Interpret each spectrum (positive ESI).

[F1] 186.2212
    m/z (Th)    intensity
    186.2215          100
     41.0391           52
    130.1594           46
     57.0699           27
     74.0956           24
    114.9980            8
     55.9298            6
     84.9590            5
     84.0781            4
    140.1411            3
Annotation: Ion formula C12H28N+; adduct and structure open. Likely class: Organonitrogen compounds.
Peaks:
m/z 41.0391 C3H5+
m/z 57.0699 C4H9+
m/z 74.0956 C4H12N+
m/z 130.1594 C8H20N+ (loss of C4H8)
m/z 186.2215 precursor

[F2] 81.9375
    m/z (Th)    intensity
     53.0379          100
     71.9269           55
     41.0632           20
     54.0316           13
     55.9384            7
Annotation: Unassigned.

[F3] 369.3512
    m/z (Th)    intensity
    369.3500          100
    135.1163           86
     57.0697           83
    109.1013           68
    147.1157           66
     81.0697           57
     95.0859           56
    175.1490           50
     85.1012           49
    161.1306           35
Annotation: Ion formula C27H45+; adduct and structure open.
Peaks:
m/z 57.0697 C4H9+
m/z 81.0697 C6H9+
m/z 85.1012 C6H13+
m/z 95.0859 C7H11+
m/z 109.1013 C8H13+
m/z 135.1163 C10H15+
m/z 147.1157 C11H15+
m/z 369.3500 precursor
Candidates, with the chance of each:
Cholesterol, CC(C)CCCC(C)C1CCC2C3CC=C4CC(O)CCC4(C)C3CCC12C as [M+H-H2O]+ (0.26)
5alpha-cholest-7-en-3beta-ol, CC(C)CCCC(C)C1CCC2C3=CCC4CC(O)CCC4(C)C3CCC21C as [M+H-H2O]+ (0.09)
9,10-seco-5,7,10(19)-cholestatriene, C=C1CCCCC1=CC=C1CCCC2(C)C1CCC2C(C)CCCC(C)C as [M+H]+ (0.04)
CC(C)CCCC(C)C1CCC2(C)C1CCC1C2CC=C2CC(O)CCC21C as [M+H-H2O]+ (0.04)
other (0.57)

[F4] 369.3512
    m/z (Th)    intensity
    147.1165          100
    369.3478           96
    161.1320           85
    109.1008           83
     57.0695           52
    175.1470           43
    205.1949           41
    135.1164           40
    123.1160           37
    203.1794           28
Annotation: No annotation.

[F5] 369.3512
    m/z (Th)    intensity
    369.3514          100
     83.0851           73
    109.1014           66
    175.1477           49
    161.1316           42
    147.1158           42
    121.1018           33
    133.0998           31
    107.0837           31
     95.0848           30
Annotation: Ion formula C27H45+; adduct and structure open.
Peaks:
m/z 83.0851 C6H11+
m/z 95.0848 C7H11+
m/z 109.1014 C8H13+
m/z 121.1018 C9H13+
m/z 147.1158 C11H15+
m/z 161.1316 C12H17+
m/z 175.1477 C13H19+
m/z 369.3514 precursor
Candidates, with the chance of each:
Cholesterol, CC(C)CCCC(C)C1CCC2C3CC=C4CC(O)CCC4(C)C3CCC12C as [M+H-H2O]+ (0.22)
CC(C)CCCC(C)C1CCC2C3C(O)CC4=CCCCC4(C)C3CCC12C as [M+H-H2O]+ (0.11)
5alpha-cholest-7-en-3beta-ol, CC(C)CCCC(C)C1CCC2C3=CCC4CC(O)CCC4(C)C3CCC21C as [M+H-H2O]+ (0.08)
CC(C)=CCCC(C)C1CCC2C3CC=C4CCCCC4(C)C3CCC12C as [M+H]+ (0.06)
other (0.53)

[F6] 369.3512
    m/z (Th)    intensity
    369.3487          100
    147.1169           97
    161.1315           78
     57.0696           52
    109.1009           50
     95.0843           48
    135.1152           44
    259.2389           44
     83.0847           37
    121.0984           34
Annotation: Ion formula C27H45+; adduct and structure open. Likely class: Steroids and steroid derivatives.
Peaks:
m/z 57.0696 C4H9+
m/z 83.0847 C6H11+
m/z 95.0843 C7H11+
m/z 109.1009 C8H13+
m/z 147.1169 C11H15+
m/z 161.1315 C12H17+
m/z 369.3487 precursor
Candidates, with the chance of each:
Cholesterol, CC(C)CCCC(C)C1CCC2C3CC=C4CC(O)CCC4(C)C3CCC12C as [M+H-H2O]+ (0.17)
5alpha-cholest-7-en-3beta-ol, CC(C)CCCC(C)C1CCC2C3=CCC4CC(O)CCC4(C)C3CCC21C as [M+H-H2O]+ (0.09)
CC(C)=CCCC(C)C1CCC2C3CC=C4CCCCC4(C)C3CCC12C as [M+H]+ (0.08)
9,10-seco-5,7,10(19)-cholestatriene, C=C1CCCCC1=CC=C1CCCC2(C)C1CCC2C(C)CCCC(C)C as [M+H]+ (0.04)
other (0.62)

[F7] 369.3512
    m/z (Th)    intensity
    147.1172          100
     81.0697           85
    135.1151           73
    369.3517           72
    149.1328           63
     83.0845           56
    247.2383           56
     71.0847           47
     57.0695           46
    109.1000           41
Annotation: Ion formula C27H45+; adduct and structure open.
Peaks:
m/z 57.0695 C4H9+
m/z 71.0847 C5H11+
m/z 81.0697 C6H9+
m/z 83.0845 C6H11+
m/z 109.1000 C8H13+
m/z 147.1172 C11H15+
m/z 149.1328 C11H17+
m/z 369.3517 precursor
Candidates, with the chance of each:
Cholesterol, CC(C)CCCC(C)C1CCC2C3CC=C4CC(O)CCC4(C)C3CCC12C as [M+H-H2O]+ (0.18)
CC(C)CCCC(C)C1CCC2C3CC(O)C4=CCCCC4(C)C3CCC12C as [M+H-H2O]+ (0.06)
Cholesta-3,5-diene, CC(C)CCCC(C)C1CCC2C3CC=C4C=CCCC4(C)C3CCC12C as [M+H]+ (0.05)
5alpha-cholest-7-en-3beta-ol, CC(C)CCCC(C)C1CCC2C3=CCC4CC(O)CCC4(C)C3CCC21C as [M+H-H2O]+ (0.04)
other (0.67)

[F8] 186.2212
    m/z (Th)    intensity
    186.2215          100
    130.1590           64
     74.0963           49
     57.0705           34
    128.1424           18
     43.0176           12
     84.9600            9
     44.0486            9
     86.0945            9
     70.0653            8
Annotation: Ion formula C12H28N+; adduct and structure open.
Peaks:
m/z 44.0486 C2H6N+
m/z 57.0705 C4H9+
m/z 74.0963 C4H12N+
m/z 128.1424 C8H18N+ (loss of C4H10)
m/z 130.1590 C8H20N+ (loss of C4H8)
m/z 186.2215 precursor

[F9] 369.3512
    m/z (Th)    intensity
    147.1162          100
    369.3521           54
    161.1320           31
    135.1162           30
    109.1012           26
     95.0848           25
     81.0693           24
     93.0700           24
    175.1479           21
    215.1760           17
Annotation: Ion formula C27H45+; adduct and structure open.
Peaks:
m/z 81.0693 C6H9+
m/z 93.0700 C7H9+
m/z 95.0848 C7H11+
m/z 109.1012 C8H13+
m/z 135.1162 C10H15+
m/z 147.1162 C11H15+
m/z 161.1320 C12H17+
m/z 175.1479 C13H19+
m/z 369.3521 precursor

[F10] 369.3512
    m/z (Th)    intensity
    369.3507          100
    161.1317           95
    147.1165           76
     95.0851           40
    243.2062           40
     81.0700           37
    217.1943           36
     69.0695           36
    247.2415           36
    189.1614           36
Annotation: Ion formula C27H45+; adduct and structure open.
Peaks:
m/z 69.0695 C5H9+
m/z 81.0700 C6H9+
m/z 95.0851 C7H11+
m/z 147.1165 C11H15+
m/z 161.1317 C12H17+
m/z 217.1943 C16H25+
m/z 247.2415 C18H31+
m/z 369.3507 precursor

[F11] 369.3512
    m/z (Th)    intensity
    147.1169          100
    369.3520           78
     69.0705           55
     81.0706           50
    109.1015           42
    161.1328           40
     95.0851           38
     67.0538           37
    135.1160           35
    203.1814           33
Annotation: Ion formula C27H45+; adduct and structure open. Likely class: Steroids and steroid derivatives.
Peaks:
m/z 67.0538 C5H7+
m/z 69.0705 C5H9+
m/z 81.0706 C6H9+
m/z 95.0851 C7H11+
m/z 109.1015 C8H13+
m/z 135.1160 C10H15+
m/z 147.1169 C11H15+
m/z 161.1328 C12H17+
m/z 369.3520 precursor
Candidates, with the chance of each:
Cholestan-3-One, CC(C)CCCC(C)C1CCC2C3CCC4CC(=O)CCC4(C)C3CCC12C as [M+H-H2O]+ (0.18)
5-beta-cholestan-3-beta,6-beta-diol, CC(C)CCCC(C)C1CCC2C3CC(O)C4CC(O)CCC4(C)C3CCC12C as [M+H-2H2O]+ (0.07)
5beta-cholestane-3alpha,7alpha-diol, CC(C)CCCC(C)C1CCC2C3C(O)CC4CC(O)CCC4(C)C3CCC12C as [M+H-2H2O]+ (0.06)
5alpha-Hydroxycholesterol, CC(C)CCCC(C)C1CCC2C3CCC4(O)CC(O)CCC4(C)C3CCC12C as [M+H-2H2O]+ (0.06)
CC(C)CCCC(C)C1CCC2C3CCC4CC(O)CC(O)C4(C)C3CCC12C as [M+H-2H2O]+ (0.05)
other (0.58)

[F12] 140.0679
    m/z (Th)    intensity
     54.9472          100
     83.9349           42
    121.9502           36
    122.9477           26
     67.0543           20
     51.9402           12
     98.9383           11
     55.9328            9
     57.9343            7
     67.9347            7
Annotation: Unknown.

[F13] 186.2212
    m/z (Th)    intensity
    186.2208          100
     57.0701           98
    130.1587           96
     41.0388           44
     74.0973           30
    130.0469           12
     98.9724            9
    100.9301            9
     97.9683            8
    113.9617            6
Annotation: Ion formula C12H28N+; adduct and structure open. Likely class: Organonitrogen compounds.
Peaks:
m/z 41.0388 C3H5+
m/z 57.0701 C4H9+
m/z 130.1587 C8H20N+ (loss of C4H8)
m/z 186.2208 precursor

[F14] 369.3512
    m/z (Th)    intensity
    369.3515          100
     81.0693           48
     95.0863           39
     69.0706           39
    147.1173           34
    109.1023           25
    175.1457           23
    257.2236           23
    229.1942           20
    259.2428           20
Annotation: Ion formula C27H45+; adduct and structure open.
Peaks:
m/z 69.0706 C5H9+
m/z 81.0693 C6H9+
m/z 147.1173 C11H15+
m/z 229.1942 C17H25+
m/z 369.3515 precursor
Candidates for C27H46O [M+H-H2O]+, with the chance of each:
Cholesterol, CC(C)CCCC(C)C1CCC2C3CC=C4CC(O)CCC4(C)C3CCC12C (0.22)
5alpha-cholest-7-en-3beta-ol, CC(C)CCCC(C)C1CCC2C3=CCC4CC(O)CCC4(C)C3CCC21C (0.05)
CC(C)CCCC(C)C1CCC2C3CC(O)C45CC4CCC5(C)C3CCC12C (0.04)
other (0.69)

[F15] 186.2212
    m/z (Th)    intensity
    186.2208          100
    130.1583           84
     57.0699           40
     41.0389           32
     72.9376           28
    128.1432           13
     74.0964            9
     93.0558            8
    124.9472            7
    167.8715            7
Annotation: Ion formula C12H28N+; adduct and structure open.
Peaks:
m/z 41.0389 C3H5+
m/z 57.0699 C4H9+
m/z 74.0964 C4H12N+
m/z 128.1432 C8H18N+ (loss of C4H10)
m/z 130.1583 C8H20N+ (loss of C4H8)
m/z 186.2208 precursor

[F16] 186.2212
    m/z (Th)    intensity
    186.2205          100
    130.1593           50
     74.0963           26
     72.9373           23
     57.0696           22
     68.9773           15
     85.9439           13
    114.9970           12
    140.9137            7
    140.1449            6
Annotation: Ion formula C12H28N+; adduct and structure open.
Peaks:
m/z 57.0696 C4H9+
m/z 74.0963 C4H12N+
m/z 130.1593 C8H20N+ (loss of C4H8)
m/z 186.2205 precursor

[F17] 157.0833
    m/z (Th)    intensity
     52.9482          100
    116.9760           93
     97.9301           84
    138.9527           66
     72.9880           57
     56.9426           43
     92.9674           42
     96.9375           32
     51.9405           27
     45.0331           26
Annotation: Unknown.

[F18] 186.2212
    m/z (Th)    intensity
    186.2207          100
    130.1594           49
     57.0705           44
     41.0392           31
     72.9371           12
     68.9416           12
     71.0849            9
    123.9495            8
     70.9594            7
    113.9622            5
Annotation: Ion formula C12H28N+; adduct and structure open.
Peaks:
m/z 41.0392 C3H5+
m/z 57.0705 C4H9+
m/z 71.0849 C5H11+
m/z 130.1594 C8H20N+ (loss of C4H8)
m/z 186.2207 precursor

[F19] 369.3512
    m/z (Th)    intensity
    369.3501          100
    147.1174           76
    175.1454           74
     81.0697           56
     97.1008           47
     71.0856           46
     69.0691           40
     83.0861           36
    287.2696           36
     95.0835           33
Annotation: Ion formula C27H45+; adduct and structure open.
Peaks:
m/z 69.0691 C5H9+
m/z 71.0856 C5H11+
m/z 81.0697 C6H9+
m/z 83.0861 C6H11+
m/z 97.1008 C7H13+
m/z 147.1174 C11H15+
m/z 369.3501 precursor
Candidates, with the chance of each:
Cholestan-3-One, CC(C)CCCC(C)C1CCC2C3CCC4CC(=O)CCC4(C)C3CCC12C as [M+H-H2O]+ (0.18)
5-beta-cholestan-3-beta,6-beta-diol, CC(C)CCCC(C)C1CCC2C3CC(O)C4CC(O)CCC4(C)C3CCC12C as [M+H-2H2O]+ (0.07)
5beta-cholestane-3alpha,7alpha-diol, CC(C)CCCC(C)C1CCC2C3C(O)CC4CC(O)CCC4(C)C3CCC12C as [M+H-2H2O]+ (0.06)
5alpha-Hydroxycholesterol, CC(C)CCCC(C)C1CCC2C3CCC4(O)CC(O)CCC4(C)C3CCC12C as [M+H-2H2O]+ (0.06)
CC(C)CCCC(C)C1CCC2C3CCC4CC(O)CC(O)C4(C)C3CCC12C as [M+H-2H2O]+ (0.05)
other (0.58)

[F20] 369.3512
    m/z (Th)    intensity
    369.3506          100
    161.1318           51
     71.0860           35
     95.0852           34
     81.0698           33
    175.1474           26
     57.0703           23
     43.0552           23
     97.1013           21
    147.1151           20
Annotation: Ion formula C27H45+; adduct and structure open.
Peaks:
m/z 57.0703 C4H9+
m/z 71.0860 C5H11+
m/z 81.0698 C6H9+
m/z 95.0852 C7H11+
m/z 97.1013 C7H13+
m/z 161.1318 C12H17+
m/z 175.1474 C13H19+
m/z 369.3506 precursor

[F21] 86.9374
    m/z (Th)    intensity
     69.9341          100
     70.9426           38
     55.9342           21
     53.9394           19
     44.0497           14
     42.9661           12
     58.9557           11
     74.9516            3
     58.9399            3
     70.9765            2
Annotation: No annotation.

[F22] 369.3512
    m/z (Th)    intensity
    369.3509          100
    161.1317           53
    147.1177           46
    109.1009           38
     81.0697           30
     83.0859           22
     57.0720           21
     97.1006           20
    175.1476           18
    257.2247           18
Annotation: Ion formula C27H45+; adduct and structure open.
Peaks:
m/z 81.0697 C6H9+
m/z 83.0859 C6H11+
m/z 97.1006 C7H13+
m/z 109.1009 C8H13+
m/z 161.1317 C12H17+
m/z 175.1476 C13H19+
m/z 257.2247 C19H29+
m/z 369.3509 precursor
Candidates, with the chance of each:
Cholestan-3-One, CC(C)CCCC(C)C1CCC2C3CCC4CC(=O)CCC4(C)C3CCC12C as [M+H-H2O]+ (0.18)
5-beta-cholestan-3-beta,6-beta-diol, CC(C)CCCC(C)C1CCC2C3CC(O)C4CC(O)CCC4(C)C3CCC12C as [M+H-2H2O]+ (0.07)
5beta-cholestane-3alpha,7alpha-diol, CC(C)CCCC(C)C1CCC2C3C(O)CC4CC(O)CCC4(C)C3CCC12C as [M+H-2H2O]+ (0.06)
5alpha-Hydroxycholesterol, CC(C)CCCC(C)C1CCC2C3CCC4(O)CC(O)CCC4(C)C3CCC12C as [M+H-2H2O]+ (0.06)
CC(C)CCCC(C)C1CCC2C3CCC4CC(O)CC(O)C4(C)C3CCC12C as [M+H-2H2O]+ (0.05)
other (0.58)

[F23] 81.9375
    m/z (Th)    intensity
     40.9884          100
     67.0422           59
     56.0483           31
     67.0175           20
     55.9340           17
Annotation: No confident match or formula.

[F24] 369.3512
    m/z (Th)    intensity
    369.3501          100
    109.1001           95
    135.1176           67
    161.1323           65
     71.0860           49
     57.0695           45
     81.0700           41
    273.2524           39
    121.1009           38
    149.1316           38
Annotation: Ion formula C27H45+; adduct and structure open.
Peaks:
m/z 57.0695 C4H9+
m/z 71.0860 C5H11+
m/z 81.0700 C6H9+
m/z 109.1001 C8H13+
m/z 121.1009 C9H13+
m/z 149.1316 C11H17+
m/z 161.1323 C12H17+
m/z 369.3501 precursor
Candidates, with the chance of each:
Cholesterol, CC(C)CCCC(C)C1CCC2C3CC=C4CC(O)CCC4(C)C3CCC12C as [M+H-H2O]+ (0.25)
CC(C)CCCC(C)C1CCC2C3C=CC4=CCCCC4(C)C3CCC12C as [M+H]+ (0.09)
5alpha-cholest-7-en-3beta-ol, CC(C)CCCC(C)C1CCC2C3=CCC4CC(O)CCC4(C)C3CCC21C as [M+H-H2O]+ (0.09)
CC(C)CCCC(C)C1CCC2C3C(CCC12C)C1(C)CCC(O)CC12CC32 as [M+H-H2O]+ (0.04)
other (0.53)

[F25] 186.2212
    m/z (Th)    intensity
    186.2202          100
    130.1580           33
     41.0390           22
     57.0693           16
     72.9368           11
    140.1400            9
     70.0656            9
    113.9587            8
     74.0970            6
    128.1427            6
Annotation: Ion formula C12H28N+; adduct and structure open.
Peaks:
m/z 41.0390 C3H5+
m/z 57.0693 C4H9+
m/z 74.0970 C4H12N+
m/z 128.1427 C8H18N+ (loss of C4H10)
m/z 130.1580 C8H20N+ (loss of C4H8)
m/z 186.2202 precursor

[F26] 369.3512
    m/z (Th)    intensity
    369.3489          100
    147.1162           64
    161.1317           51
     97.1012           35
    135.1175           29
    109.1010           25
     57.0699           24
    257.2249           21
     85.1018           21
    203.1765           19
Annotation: Ion formula C27H45+; adduct and structure open.
Peaks:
m/z 57.0699 C4H9+
m/z 85.1018 C6H13+
m/z 97.1012 C7H13+
m/z 109.1010 C8H13+
m/z 135.1175 C10H15+
m/z 147.1162 C11H15+
m/z 161.1317 C12H17+
m/z 257.2249 C19H29+
m/z 369.3489 precursor
Candidates, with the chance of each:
Cholesterol, CC(C)CCCC(C)C1CCC2C3CC=C4CC(O)CCC4(C)C3CCC12C as [M+H-H2O]+ (0.21)
5alpha-cholest-7-en-3beta-ol, CC(C)CCCC(C)C1CCC2C3=CCC4CC(O)CCC4(C)C3CCC21C as [M+H-H2O]+ (0.13)
CC(C)=CCCC(C)C1CCC2C3CC=C4CCCCC4(C)C3CCC12C as [M+H]+ (0.11)
C=C(C)CCC(C)C1CCC2C3CC=C4CC(C)CCC4(C)C3CCC12C as [M+H]+ (0.04)
other (0.51)

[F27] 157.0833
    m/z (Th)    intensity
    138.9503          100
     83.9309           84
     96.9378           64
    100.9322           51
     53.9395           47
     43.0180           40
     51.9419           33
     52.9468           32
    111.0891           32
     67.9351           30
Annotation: Not annotated.

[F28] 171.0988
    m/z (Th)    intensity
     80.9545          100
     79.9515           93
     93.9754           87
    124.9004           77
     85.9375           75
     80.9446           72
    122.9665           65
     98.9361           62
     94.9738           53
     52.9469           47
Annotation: No confident match or formula.

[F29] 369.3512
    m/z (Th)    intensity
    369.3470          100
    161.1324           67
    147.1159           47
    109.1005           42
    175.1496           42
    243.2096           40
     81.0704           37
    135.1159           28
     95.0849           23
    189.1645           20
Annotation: No annotation.

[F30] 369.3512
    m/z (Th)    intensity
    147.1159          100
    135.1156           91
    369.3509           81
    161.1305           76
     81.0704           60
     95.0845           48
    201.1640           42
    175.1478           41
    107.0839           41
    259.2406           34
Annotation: Ion formula C27H45+; adduct and structure open.
Peaks:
m/z 81.0704 C6H9+
m/z 95.0845 C7H11+
m/z 135.1156 C10H15+
m/z 147.1159 C11H15+
m/z 175.1478 C13H19+
m/z 201.1640 C15H21+
m/z 259.2406 C19H31+
m/z 369.3509 precursor
Candidates, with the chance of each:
Cholesterol, CC(C)CCCC(C)C1CCC2C3CC=C4CC(O)CCC4(C)C3CCC12C as [M+H-H2O]+ (0.26)
5alpha-cholest-7-en-3beta-ol, CC(C)CCCC(C)C1CCC2C3=CCC4CC(O)CCC4(C)C3CCC21C as [M+H-H2O]+ (0.12)
CC(C)CCCC(C)C1CCC2C3C(O)CC4=CCCCC4(C)C3CCC12C as [M+H-H2O]+ (0.07)
CC(C)CCCC(C)C1CCC2C3C(CCC12C)C1(C)CCC(O)CC12CC32 as [M+H-H2O]+ (0.05)
CC(C)=CCCC(C)C1CCC2C3CC=C4CCCCC4(C)C3CCC12C as [M+H]+ (0.04)
other (0.46)

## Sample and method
Source: Homo sapiens
MS platform: 6545 Q-TOF LC/MS
Study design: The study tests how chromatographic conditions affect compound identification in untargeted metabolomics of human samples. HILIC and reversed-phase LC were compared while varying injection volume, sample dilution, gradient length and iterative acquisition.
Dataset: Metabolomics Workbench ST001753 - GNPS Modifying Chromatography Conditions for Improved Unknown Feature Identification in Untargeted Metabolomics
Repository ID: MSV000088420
